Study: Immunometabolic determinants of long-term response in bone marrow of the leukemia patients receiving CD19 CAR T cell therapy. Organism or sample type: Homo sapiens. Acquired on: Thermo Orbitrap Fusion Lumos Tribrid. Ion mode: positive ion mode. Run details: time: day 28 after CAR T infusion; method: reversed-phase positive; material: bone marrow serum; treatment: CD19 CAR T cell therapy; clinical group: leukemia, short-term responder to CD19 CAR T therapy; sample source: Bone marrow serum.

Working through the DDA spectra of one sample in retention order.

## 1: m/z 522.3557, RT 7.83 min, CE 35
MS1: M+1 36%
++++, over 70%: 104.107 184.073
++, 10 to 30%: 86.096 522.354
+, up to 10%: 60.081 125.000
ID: Fragments are those of a lysophosphatidylcholine. Mass fits LPC 18:1, C26H52NO7P, as [M+H]+. The chain is known only by its carbons and double bonds.
Annotated peaks: m/z 60.081 C3H10N+ | m/z 86.096 C5H12N+ | m/z 104.107 C5H14NO+ | m/z 125.000 C2H6O4P+ | m/z 184.073 C5H15NO4P+ | m/z 522.354 C26H53NO7P+ precursor

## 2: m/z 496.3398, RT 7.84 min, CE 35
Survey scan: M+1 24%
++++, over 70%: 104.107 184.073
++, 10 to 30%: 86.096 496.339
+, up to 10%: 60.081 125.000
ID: Fragments are those of a lysophosphatidylcholine. Mass fits LPC 16:0, C24H50NO7P, as [M+H]+.
Annotated peaks: m/z 60.081 C3H10N+ | m/z 86.096 C5H12N+ | m/z 104.107 C5H14NO+ | m/z 125.000 C2H6O4P+ | m/z 184.073 C5H15NO4P+ | m/z 496.339 C24H51NO7P+ precursor

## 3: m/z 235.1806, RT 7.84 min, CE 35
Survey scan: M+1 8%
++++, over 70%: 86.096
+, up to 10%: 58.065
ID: Likely formula C14H22N2O ([M+H]+, ion C14H23N2O+). Confidence 0.99.
Annotated peaks: m/z 58.065 C3H8N+ | m/z 86.096 C5H12N+

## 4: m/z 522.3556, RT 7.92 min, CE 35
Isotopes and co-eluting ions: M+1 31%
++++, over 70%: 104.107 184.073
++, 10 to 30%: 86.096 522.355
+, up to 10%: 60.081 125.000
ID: LPC 18:1, C26H52NO7P, [M+H]+; lysophosphatidylcholine by its class-specific fragments.
Annotated peaks: m/z 60.081 C3H10N+ | m/z 86.096 C5H12N+ | m/z 104.107 C5H14NO+ | m/z 125.000 C2H6O4P+ | m/z 184.073 C5H15NO4P+ | m/z 522.355 C26H53NO7P+ precursor

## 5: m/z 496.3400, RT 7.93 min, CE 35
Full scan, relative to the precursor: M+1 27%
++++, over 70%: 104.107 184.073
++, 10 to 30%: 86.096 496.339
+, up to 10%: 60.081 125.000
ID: Level 3: LPC 16:0 | C24H50NO7P | [M+H]+. Branching and the place of the chain on the backbone are not determined.
Annotated peaks: m/z 60.081 C3H10N+ | m/z 86.096 C5H12N+ | m/z 104.107 C5H14NO+ | m/z 125.000 C2H6O4P+ | m/z 184.073 C5H15NO4P+ | m/z 496.339 C24H51NO7P+ precursor

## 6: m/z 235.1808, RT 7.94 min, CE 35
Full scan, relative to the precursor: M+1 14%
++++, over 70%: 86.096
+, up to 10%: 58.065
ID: Likely formula C14H22N2O ([M+H]+, ion C14H23N2O+). Confidence 0.99.
Annotated peaks: m/z 86.096 C5H12N+

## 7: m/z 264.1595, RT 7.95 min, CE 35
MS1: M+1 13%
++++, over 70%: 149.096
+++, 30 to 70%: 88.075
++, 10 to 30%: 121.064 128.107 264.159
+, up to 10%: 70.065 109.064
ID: Composition C15H22NO3+; not identified further. Confidence 1.00.
Annotated peaks: m/z 70.065 C4H8N+ | m/z 88.075 C4H10NO+ | m/z 109.064 C7H9O+ | m/z 121.064 C8H9O+ | m/z 128.107 C7H14NO+ | m/z 149.096 C10H13O+ | m/z 264.159 C15H22NO3+ precursor

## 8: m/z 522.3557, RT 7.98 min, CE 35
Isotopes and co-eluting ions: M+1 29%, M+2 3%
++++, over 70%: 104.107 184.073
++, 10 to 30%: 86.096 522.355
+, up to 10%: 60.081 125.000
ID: lysophosphatidylcholine; LPC 18:1; C26H52NO7P; [M+H]+.
Annotated peaks: m/z 60.081 C3H10N+ | m/z 86.096 C5H12N+ | m/z 104.107 C5H14NO+ | m/z 125.000 C2H6O4P+ | m/z 184.073 C5H15NO4P+ | m/z 522.355 C26H53NO7P+ precursor

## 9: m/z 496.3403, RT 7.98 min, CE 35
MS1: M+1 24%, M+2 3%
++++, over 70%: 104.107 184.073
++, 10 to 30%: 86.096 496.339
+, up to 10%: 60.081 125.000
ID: Lipid: LPC 16:0 (C24H50NO7P, [M+H]+).
Annotated peaks: m/z 60.081 C3H10N+ | m/z 86.096 C5H12N+ | m/z 104.107 C5H14NO+ | m/z 125.000 C2H6O4P+ | m/z 184.073 C5H15NO4P+ | m/z 496.339 C24H51NO7P+ precursor

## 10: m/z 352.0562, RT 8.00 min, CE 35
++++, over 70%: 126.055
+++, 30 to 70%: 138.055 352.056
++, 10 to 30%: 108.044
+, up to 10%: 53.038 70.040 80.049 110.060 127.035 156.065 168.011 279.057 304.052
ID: Composition C15H12F2N3O3S+; not identified further. This ion alone may not settle the call. Confidence 0.95.
Annotated peaks: m/z 80.049 C5H6N+ | m/z 108.044 C6H6NO+ | m/z 110.060 C6H8NO+ | m/z 126.055 C6H8NO2+ | m/z 127.035 C7H5F2+ | m/z 138.055 C7H8NO2+ | m/z 168.011 C7H6NO2S+ | m/z 279.057 C13H9F2N2O3+ loss of C2H3NS | m/z 304.052 C14H8F2N3O3+ loss of CH4S | m/z 352.056 C15H12F2N3O3S+ precursor

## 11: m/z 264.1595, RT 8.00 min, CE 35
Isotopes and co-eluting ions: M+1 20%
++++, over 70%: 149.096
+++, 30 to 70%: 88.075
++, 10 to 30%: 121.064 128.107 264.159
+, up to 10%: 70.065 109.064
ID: Composition C15H22NO3+; not identified further. Class: Organooxygen compounds. Confidence 1.00.
Annotated peaks: m/z 70.065 C4H8N+ | m/z 88.075 C4H10NO+ | m/z 109.064 C7H9O+ | m/z 121.064 C8H9O+ | m/z 128.107 C7H14NO+ | m/z 149.096 C10H13O+ | m/z 264.159 C15H22NO3+ precursor

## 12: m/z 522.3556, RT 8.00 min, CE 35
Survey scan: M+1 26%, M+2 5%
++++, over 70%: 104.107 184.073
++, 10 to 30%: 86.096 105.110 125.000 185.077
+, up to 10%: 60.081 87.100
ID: [M+H]+ of LPC 18:1, C26H52NO7P (rule-based lipid annotation).
Annotated peaks: m/z 60.081 C3H10N+ | m/z 86.096 C5H12N+ | m/z 104.107 C5H14NO+ | m/z 125.000 C2H6O4P+ | m/z 184.073 C5H15NO4P+

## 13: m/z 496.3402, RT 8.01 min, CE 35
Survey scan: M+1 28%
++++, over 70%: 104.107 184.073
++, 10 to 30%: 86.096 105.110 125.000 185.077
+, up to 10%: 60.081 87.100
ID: [M+H]+ of LPC 16:0, C24H50NO7P (rule-based lipid annotation).
Annotated peaks: m/z 60.081 C3H10N+ | m/z 86.096 C5H12N+ | m/z 104.107 C5H14NO+ | m/z 125.000 C2H6O4P+ | m/z 184.073 C5H15NO4P+

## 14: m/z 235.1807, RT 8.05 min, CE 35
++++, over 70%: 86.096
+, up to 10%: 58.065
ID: Likely formula C14H22N2O ([M+H]+, ion C14H23N2O+). Confidence 0.99.
Annotated peaks: m/z 86.096 C5H12N+

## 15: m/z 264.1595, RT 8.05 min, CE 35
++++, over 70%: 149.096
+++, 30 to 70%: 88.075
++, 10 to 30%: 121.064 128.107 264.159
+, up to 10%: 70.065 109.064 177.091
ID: Composition C15H22NO3+; not identified further. Confidence 1.00.
Annotated peaks: m/z 70.065 C4H8N+ | m/z 88.075 C4H10NO+ | m/z 109.064 C7H9O+ | m/z 121.064 C8H9O+ | m/z 128.107 C7H14NO+ | m/z 149.096 C10H13O+ | m/z 264.159 C15H22NO3+ precursor

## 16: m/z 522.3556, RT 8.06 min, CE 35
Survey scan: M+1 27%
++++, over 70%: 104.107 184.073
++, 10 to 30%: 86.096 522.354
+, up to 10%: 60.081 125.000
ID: Fragments are those of a lysophosphatidylcholine. Mass fits LPC 18:1, C26H52NO7P, as [M+H]+.
Annotated peaks: m/z 60.081 C3H10N+ | m/z 86.096 C5H12N+ | m/z 104.107 C5H14NO+ | m/z 125.000 C2H6O4P+ | m/z 184.073 C5H15NO4P+ | m/z 522.354 C26H53NO7P+ precursor

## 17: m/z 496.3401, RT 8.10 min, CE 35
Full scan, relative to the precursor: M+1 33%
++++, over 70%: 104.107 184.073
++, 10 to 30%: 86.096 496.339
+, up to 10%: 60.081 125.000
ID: LPC 16:0, C24H50NO7P, [M+H]+; lysophosphatidylcholine by its class-specific fragments.
Annotated peaks: m/z 60.081 C3H10N+ | m/z 86.096 C5H12N+ | m/z 104.107 C5H14NO+ | m/z 125.000 C2H6O4P+ | m/z 184.073 C5H15NO4P+ | m/z 496.339 C24H51NO7P+ precursor

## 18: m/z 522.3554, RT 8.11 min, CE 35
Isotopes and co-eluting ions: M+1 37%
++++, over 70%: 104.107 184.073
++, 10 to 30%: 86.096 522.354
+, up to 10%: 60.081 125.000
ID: Fragments are those of a lysophosphatidylcholine. Mass fits LPC 18:1, C26H52NO7P, as [M+H]+.
Annotated peaks: m/z 60.081 C3H10N+ | m/z 86.096 C5H12N+ | m/z 104.107 C5H14NO+ | m/z 125.000 C2H6O4P+ | m/z 184.073 C5H15NO4P+ | m/z 522.354 C26H53NO7P+ precursor
